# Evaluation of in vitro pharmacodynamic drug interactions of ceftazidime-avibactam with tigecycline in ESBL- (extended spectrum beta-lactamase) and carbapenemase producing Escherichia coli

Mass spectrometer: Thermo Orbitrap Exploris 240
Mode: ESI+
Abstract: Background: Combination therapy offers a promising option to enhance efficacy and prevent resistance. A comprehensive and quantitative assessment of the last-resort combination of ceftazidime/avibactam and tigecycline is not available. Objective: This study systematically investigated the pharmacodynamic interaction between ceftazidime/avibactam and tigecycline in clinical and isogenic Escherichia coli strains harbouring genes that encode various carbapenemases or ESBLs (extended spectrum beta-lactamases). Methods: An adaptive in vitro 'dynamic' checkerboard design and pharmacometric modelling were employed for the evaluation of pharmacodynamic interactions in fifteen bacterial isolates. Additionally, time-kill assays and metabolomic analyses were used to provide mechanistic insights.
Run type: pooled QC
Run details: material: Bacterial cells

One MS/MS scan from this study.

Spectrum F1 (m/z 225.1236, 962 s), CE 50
225.125 306 C11H17N2O3+ (precursor)
191.119 165
190.108 345
168.069 561
143.156 207
122.081 870 C4H12NO3+
104.078 160
104.071 999 C4H10NO2+
93.996 170
86.096 355 C5H12N+
84.044 453 C4H6NO+
58.065 924 C3H8N+
57.033 174 C3H5O+
56.049 668 C3H6N+
Interpretation: The ion is C11H17N2O3+. Estimated probability 0.98.
